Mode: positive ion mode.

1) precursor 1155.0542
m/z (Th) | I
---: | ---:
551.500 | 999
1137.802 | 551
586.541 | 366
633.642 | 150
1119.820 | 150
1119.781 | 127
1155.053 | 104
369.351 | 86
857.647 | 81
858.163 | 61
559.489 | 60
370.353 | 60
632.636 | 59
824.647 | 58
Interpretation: Unassigned. RT = 8.1 min

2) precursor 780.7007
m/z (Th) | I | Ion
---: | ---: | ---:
780.701 | 999 | C48H94NO6+ precursor
481.428 | 189 | C30H57O4+
521.456 | 153 | C33H61O4+
509.455 | 142 | C32H61O4+
507.436 | 132 | 
535.466 | 129 | 
577.516 | 101 | 
745.623 | 96 | 
549.488 | 93 | C35H65O4+
563.497 | 80 | 
721.477 | 47 | 
537.489 | 46 | C34H65O4+
579.523 | 33 | 
597.484 | 30 | 
Interpretation: Lipid: TG 45:1 (C48H90O6, [M+NH4]+). RT = 9.9 min

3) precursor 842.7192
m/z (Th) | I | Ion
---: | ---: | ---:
842.716 | 999 | C53H96NO6+ precursor
545.455 | 506 | C35H61O4+
547.471 | 503 | C35H63O4+
597.486 | 410 | C39H65O4+
825.693 | 325 | C53H93O6+ (NH3 lost)
571.469 | 166 | 
599.501 | 157 | C39H67O4+
573.487 | 82 | C37H65O4+
543.439 | 71 | C35H59O4+
807.682 | 50 | 
261.221 | 44 | C18H29O+
840.013 | 21 | 
601.514 | 20 | 
337.272 | 19 | 
Interpretation: Level 3: TG 50:5 | C53H92O6 | [M+NH4]+. Sum composition; the individual chains are not resolved. RT = 9.8 min

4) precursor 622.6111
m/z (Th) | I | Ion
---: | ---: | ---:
604.598 | 999 | 
264.269 | 641 | C18H34N+
622.609 | 233 | C40H80NO3+ precursor
586.589 | 189 | 
282.279 | 138 | C18H36NO+
252.268 | 85 | C17H34N+
236.237 | 80 | C16H30N+
574.587 | 59 | 
250.252 | 43 | C17H32N+
340.355 | 28 | 
Interpretation: ceramide; Cer 18:1;O2/22:0; C40H79NO3; [M+H]+. Double-bond positions are not determined. RT = 8.5 min

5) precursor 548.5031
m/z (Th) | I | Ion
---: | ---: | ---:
475.414 | 999 | C31H55O3+ (C4H11N lost)
419.351 | 967 | C27H47O3+
548.502 | 622 | C35H66NO3+ precursor
149.060 | 524 | C9H9O2+
167.071 | 297 | C9H11O3+
107.050 | 210 | 
531.477 | 146 | C35H63O3+ (NH3 lost)
163.112 | 93 | C11H15O+
219.174 | 47 | C15H23O+
205.123 | 47 | C13H17O2+
Interpretation: The ion is C35H66NO3+. Confidence 1.00. RT = 8.3 min

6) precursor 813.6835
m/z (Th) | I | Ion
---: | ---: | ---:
813.676 | 999 | 
184.074 | 497 | C5H15NO4P+
795.669 | 101 | 
811.072 | 60 | 
125.001 | 36 | C2H6O4P+
184.964 | 29 | 
86.098 | 14 | 
Interpretation: sphingomyelin; SM 42:2;O2; C47H93N2O6P; [M+H]+. RT = 7.8 min

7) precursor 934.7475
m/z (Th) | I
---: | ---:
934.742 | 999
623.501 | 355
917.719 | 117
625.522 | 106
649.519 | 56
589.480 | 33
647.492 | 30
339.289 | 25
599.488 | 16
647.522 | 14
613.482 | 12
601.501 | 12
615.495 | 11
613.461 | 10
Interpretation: No annotation. RT = 9.6 min

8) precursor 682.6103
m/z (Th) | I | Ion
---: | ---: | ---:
369.351 | 999 | C27H45+
682.605 | 244 | 
665.587 | 153 | C45H77O3+ (NH3 lost)
665.460 | 120 | 
297.244 | 78 | C18H33O3+
647.627 | 44 | 
609.403 | 40 | 
147.117 | 34 | 
367.339 | 26 | 
339.285 | 26 | 
243.214 | 25 | 
664.636 | 23 | 
161.134 | 23 | 
497.276 | 21 | 
Interpretation: Lipid CE 18:2;O (C45H76O3, [M+NH4]+); chains and positions are not fixed. Confidence 0.96. RT = 9.8 min

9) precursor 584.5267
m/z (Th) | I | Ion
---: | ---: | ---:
549.486 | 999 | C35H65O4+ (H2O + NH3 lost)
339.289 | 301 | C21H39O3+
584.522 | 274 | C35H70NO5+ precursor
285.241 | 268 | 
313.274 | 142 | C19H37O3+
311.258 | 125 | C19H35O3+
567.495 | 57 | 
Interpretation: Likely formula C35H66O5 ([M+NH4]+, ion C35H70NO5+). Likely class: Glycerolipids. Confidence 1.00. RT = 7.5 min

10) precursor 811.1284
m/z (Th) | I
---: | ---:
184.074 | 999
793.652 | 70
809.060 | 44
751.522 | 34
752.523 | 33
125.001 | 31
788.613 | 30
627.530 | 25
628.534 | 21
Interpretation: Unknown. RT = 7.4 min

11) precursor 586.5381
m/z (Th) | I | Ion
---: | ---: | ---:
551.502 | 999 | C35H67O4+ (H2O + NH3 lost)
313.274 | 697 | C19H37O3+
586.539 | 136 | C35H72NO5+ precursor
569.512 | 48 | C35H69O5+ (NH3 lost)
239.237 | 30 | 
Interpretation: Head-group and chain ions give diacylglycerol: DG 16:0_16:0, C35H68O5, [M+NH4]+. RT = 8.0 min

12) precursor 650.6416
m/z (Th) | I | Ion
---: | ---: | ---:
632.630 | 999 | 
264.269 | 678 | C18H34N+
614.622 | 397 | C42H80NO+ (2 H2O lost)
650.640 | 272 | C42H84NO3+ precursor
282.280 | 259 | C18H36NO+
252.269 | 159 | C17H34N+
602.622 | 116 | C41H80NO+ (CH4O2 lost)
368.388 | 65 | C24H50NO+
634.279 | 41 | 
630.608 | 39 | 
Interpretation: Head-group and chain ions give ceramide: Cer 18:1;O2/24:0, C42H83NO3, [M+H]+. RT = 9.0 min

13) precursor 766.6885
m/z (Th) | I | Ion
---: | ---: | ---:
766.687 | 999 | C47H92NO6+ precursor
493.425 | 686 | C31H57O4+
467.409 | 599 | C29H55O4+
577.517 | 459 | C37H69O4+
521.455 | 405 | C33H61O4+
549.486 | 328 | C35H65O4+
495.440 | 226 | C31H59O4+
523.471 | 110 | C33H63O4+
551.503 | 36 | C35H67O4+
749.665 | 21 | 
265.253 | 16 | 
Interpretation: [M+NH4]+ of TG 44:1, C47H88O6 (rule-based lipid annotation). RT = 9.9 min

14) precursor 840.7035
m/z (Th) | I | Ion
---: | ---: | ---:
840.702 | 999 | C53H94NO6+ precursor
521.453 | 119 | 
823.682 | 108 | C53H91O6+ (NH3 lost)
519.439 | 89 | C33H59O4+
543.438 | 80 | 
545.452 | 77 | 
547.470 | 69 | C35H63O4+
573.486 | 54 | C37H65O4+
599.501 | 51 | C39H67O4+
595.472 | 47 | C39H63O4+
597.486 | 45 | C39H65O4+
569.457 | 35 | C37H61O4+
780.611 | 33 | 
541.429 | 31 | C35H57O4+
Interpretation: triacylglycerol; TG 50:6; C53H90O6; [M+NH4]+. Only the total of carbons and double bonds is known. RT = 9.7 min

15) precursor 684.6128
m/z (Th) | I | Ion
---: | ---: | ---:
684.614 | 999 | C41H82NO6+ precursor
383.314 | 555 | C23H43O4+
607.562 | 195 | 
341.304 | 182 | C21H41O3+
411.345 | 161 | 
640.619 | 143 | 
667.586 | 100 | C41H79O6+ (NH3 lost)
579.535 | 78 | C37H71O4+
360.348 | 68 | C21H46NO3+
370.353 | 48 | 
467.409 | 47 | C29H55O4+
551.508 | 33 | 
439.377 | 29 | C27H51O4+
371.359 | 26 | 
Interpretation: Lipid: TG 38:0 (C41H78O6, [M+NH4]+). RT = 9.3 min

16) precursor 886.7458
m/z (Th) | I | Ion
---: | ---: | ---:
886.745 | 999 | C55H100NO7+ precursor
575.503 | 858 | C37H67O4+
577.517 | 703 | C37H69O4+
869.720 | 299 | C55H97O7+ (NH3 lost)
599.497 | 67 | 
613.481 | 58 | C39H65O5+
603.531 | 43 | 
573.489 | 29 | 
851.708 | 28 | 
601.519 | 28 | 
587.472 | 23 | 
313.275 | 20 | 
Interpretation: Ion formula probably C55H100NO7+. RT = 9.9 min

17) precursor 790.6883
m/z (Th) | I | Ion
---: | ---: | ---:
790.687 | 999 | C49H92NO6+ precursor
493.424 | 443 | C31H57O4+
491.409 | 308 | C31H55O4+
601.517 | 280 | C39H69O4+
519.439 | 184 | C33H59O4+
573.486 | 156 | C37H65O4+
545.455 | 129 | C35H61O4+
575.501 | 109 | C37H67O4+
547.469 | 98 | 
773.661 | 84 | 
517.422 | 80 | 
495.441 | 40 | C31H59O4+
521.455 | 30 | C33H61O4+
603.535 | 22 | C39H71O4+
Interpretation: [M+NH4]+ of TG 46:3, C49H88O6 (rule-based lipid annotation). RT = 9.7 min

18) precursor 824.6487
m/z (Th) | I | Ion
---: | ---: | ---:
824.652 | 999 | C48H91NO7P+ precursor
813.680 | 206 | 
184.074 | 205 | C5H15NO4P+
776.590 | 68 | 
652.600 | 31 | 
814.699 | 18 | 
766.570 | 7 | 
777.585 | 6 | 
185.078 | 5 | 
787.673 | 5 | 
Interpretation: Lipid: PC O-40:4 (C48H90NO7P, [M+H]+). RT = 7.7 min

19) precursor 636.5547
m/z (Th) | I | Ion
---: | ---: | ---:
601.517 | 999 | C39H69O4+ (H2O + NH3 lost)
339.290 | 746 | C21H39O3+
337.275 | 672 | C21H37O3+
636.554 | 565 | C39H74NO5+ precursor
619.529 | 243 | C39H71O5+ (NH3 lost)
263.237 | 36 | 
265.253 | 20 | 
Interpretation: diacylglycerol; DG 18:1_18:2; C39H70O5; [M+NH4]+. RT = 7.7 min

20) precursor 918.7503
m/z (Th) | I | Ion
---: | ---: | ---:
918.746 | 999 | C59H100NO6+ precursor
599.501 | 322 | 
573.486 | 274 | C37H65O4+
621.485 | 203 | C41H65O4+
901.725 | 201 | C59H97O6+ (NH3 lost)
597.486 | 186 | C39H65O4+
623.501 | 128 | C41H67O4+
647.502 | 78 | C43H67O4+
337.274 | 52 | C21H37O3+
619.471 | 47 | C41H63O4+
915.794 | 28 | 
625.514 | 24 | 
285.221 | 22 | C20H29O+
311.242 | 20 | 
Interpretation: [M+NH4]+ of TG 56:9, C59H96O6 (rule-based lipid annotation). RT = 9.9 min

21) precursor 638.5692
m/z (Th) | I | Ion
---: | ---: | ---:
339.290 | 999 | C21H39O3+
603.533 | 814 | C39H71O4+ (H2O + NH3 lost)
638.570 | 190 | C39H76NO5+ precursor
621.545 | 113 | C39H73O5+ (NH3 lost)
265.254 | 37 | 
Interpretation: Head-group and chain ions give diacylglycerol: DG 18:1_18:1, C39H72O5, [M+NH4]+. RT = 8.1 min

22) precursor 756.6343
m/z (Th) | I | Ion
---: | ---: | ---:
738.623 | 999 | C44H84NO7+ (H2O lost)
576.569 | 490 | C38H74NO2+
236.237 | 206 | C16H30N+
615.560 | 184 | C37H75O6+
558.559 | 147 | C38H72NO+
264.270 | 107 | C18H34N+
594.588 | 77 | 
546.562 | 36 | 
184.074 | 34 | 
613.554 | 30 | 
560.582 | 21 | 
254.248 | 21 | 
Interpretation: Likely formula C44H85NO8 ([M+H]+, ion C44H86NO8+). Likely class: Sphingolipids. Confidence 0.99. RT = 7.5 min

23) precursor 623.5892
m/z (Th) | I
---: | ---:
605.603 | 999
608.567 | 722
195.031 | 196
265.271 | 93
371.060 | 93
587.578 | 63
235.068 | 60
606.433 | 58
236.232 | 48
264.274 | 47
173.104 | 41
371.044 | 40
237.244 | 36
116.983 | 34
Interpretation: Not annotated. RT = 8.9 min

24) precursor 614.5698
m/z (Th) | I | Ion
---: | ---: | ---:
579.532 | 999 | 
341.305 | 813 | C21H41O3+
313.274 | 752 | C19H37O3+
614.571 | 133 | C37H76NO5+ precursor
597.545 | 88 | C37H73O5+ (NH3 lost)
239.238 | 32 | 
577.678 | 29 | 
267.269 | 25 | 
Interpretation: Head-group and chain ions give diacylglycerol: DG 16:0_18:0, C37H72O5, [M+NH4]+. The spectrum gives chain length, not branching or attachment site. RT = 8.4 min

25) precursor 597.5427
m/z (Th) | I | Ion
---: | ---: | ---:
579.532 | 999 | C37H71O4+ (H2O lost)
341.305 | 131 | C21H41O3+
313.274 | 119 | C19H37O3+
Interpretation: Likely formula C37H72O5 ([M+H]+, ion C37H73O5+). Likely class: Glycerolipids. Confidence 1.00. RT = 8.5 min

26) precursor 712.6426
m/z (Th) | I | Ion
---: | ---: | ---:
712.641 | 999 | C43H86NO6+ precursor
439.376 | 548 | 
467.409 | 272 | C29H55O4+
495.443 | 221 | C31H59O4+
523.472 | 183 | C33H63O4+
551.504 | 165 | C35H67O4+
411.345 | 66 | 
579.532 | 26 | C37H71O4+
677.624 | 18 | 
Interpretation: triacylglycerol; TG 40:0; C43H82O6; [M+NH4]+. RT = 9.5 min

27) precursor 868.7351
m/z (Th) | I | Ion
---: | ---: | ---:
868.732 | 999 | C55H98NO6+ precursor
573.485 | 638 | 
571.471 | 513 | C37H63O4+
597.485 | 473 | 
851.709 | 450 | C55H95O6+ (NH3 lost)
599.500 | 182 | 
595.469 | 137 | C39H63O4+
569.455 | 102 | C37H61O4+
575.501 | 99 | 
601.516 | 71 | 
833.696 | 70 | 
261.222 | 55 | C18H29O+
337.274 | 44 | C21H37O3+
311.257 | 33 | 
Interpretation: Lipid: TG 52:6 (C55H94O6, [M+NH4]+). Only the total of carbons and double bonds is known. RT = 9.9 min

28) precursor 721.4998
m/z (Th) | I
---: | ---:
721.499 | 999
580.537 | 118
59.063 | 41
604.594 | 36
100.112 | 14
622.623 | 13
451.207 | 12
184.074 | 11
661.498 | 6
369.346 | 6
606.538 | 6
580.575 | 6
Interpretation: No confident match or formula. RT = 8.2 min

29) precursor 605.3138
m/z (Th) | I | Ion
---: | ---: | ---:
605.312 | 999 | C33H51O6P2+ precursor
279.115 | 448 | C15H20O3P+
335.178 | 370 | C19H28O3P+
271.206 | 201 | C19H27O+
223.053 | 159 | C11H12O3P+
549.252 | 106 | 
297.126 | 87 | 
215.144 | 81 | C15H19O+
493.189 | 77 | 
343.087 | 75 | 
241.063 | 50 | 
361.095 | 47 | 
243.175 | 44 | C17H23O+
213.164 | 39 | C16H21+
Interpretation: [M+H]+ of C33H50O6P2. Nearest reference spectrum Bis (2,4-di-tert-butylphenyl) pentaerythritol diphosphite, C1OP(Oc2ccc(C(C)(C)C)cc2C(C)(C)C)OCC12COP(Oc1ccc(C(C)(C)C)cc1C(C)(C)C)OC2; the fit is partial, so an isomer is as likely. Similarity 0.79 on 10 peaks. RT = 7.4 min

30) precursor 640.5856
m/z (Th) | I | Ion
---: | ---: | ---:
605.546 | 999 | 
341.305 | 256 | C21H41O3+
339.289 | 232 | C21H39O3+
640.583 | 125 | C39H78NO5+ precursor
623.557 | 40 | 
Interpretation: diacylglycerol; DG 18:0_18:1; C39H74O5; [M+NH4]+. RT = 8.5 min

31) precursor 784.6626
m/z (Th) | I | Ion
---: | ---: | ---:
766.654 | 999 | C46H88NO7+ (H2O lost)
604.601 | 498 | C40H78NO2+
784.659 | 447 | C46H90NO8+ precursor
264.269 | 260 | C18H34N+
586.591 | 144 | C40H76NO+
622.608 | 86 | 
184.074 | 45 | 
588.605 | 30 | 
282.280 | 27 | 
252.268 | 23 | 
574.591 | 23 | 
Interpretation: Likely formula C46H89NO8 ([M+H]+, ion C46H90NO8+). Likely class: Sphingolipids. Confidence 1.00. RT = 8.0 min

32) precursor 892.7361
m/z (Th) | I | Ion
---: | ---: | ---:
892.729 | 999 | 
573.485 | 249 | C37H65O4+
875.709 | 126 | C57H95O6+ (NH3 lost)
597.486 | 107 | C39H65O4+
595.470 | 96 | C39H63O4+
621.484 | 90 | 
571.467 | 70 | 
599.499 | 58 | 
619.522 | 33 | C38H69NO5+•
337.273 | 26 | C21H37O3+
285.220 | 18 | 
857.705 | 18 | C57H93O5+ (H2O + NH3 lost)
593.502 | 16 | 
623.499 | 16 | 
Interpretation: triacylglycerol; TG 54:8; C57H94O6; [M+NH4]+. RT = 9.8 min

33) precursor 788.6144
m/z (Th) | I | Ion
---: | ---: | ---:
788.609 | 999 | 
184.074 | 385 | C5H15NO4P+
786.086 | 72 | 
125.001 | 36 | C2H6O4P+
184.964 | 30 | 
524.368 | 26 | 
185.073 | 22 | 
184.851 | 15 | 
86.099 | 14 | 
185.169 | 13 | 
605.546 | 12 | 
504.342 | 12 | 
506.359 | 9 | 
186.077 | 9 | 
Interpretation: [M+H]+ of PC 36:1, C44H86NO8P (rule-based lipid annotation). RT = 7.4 min

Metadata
Source: Homo sapiens
Run details: material: fasted plasma; clinical group: healthy control; method: positive mode QTOF
Data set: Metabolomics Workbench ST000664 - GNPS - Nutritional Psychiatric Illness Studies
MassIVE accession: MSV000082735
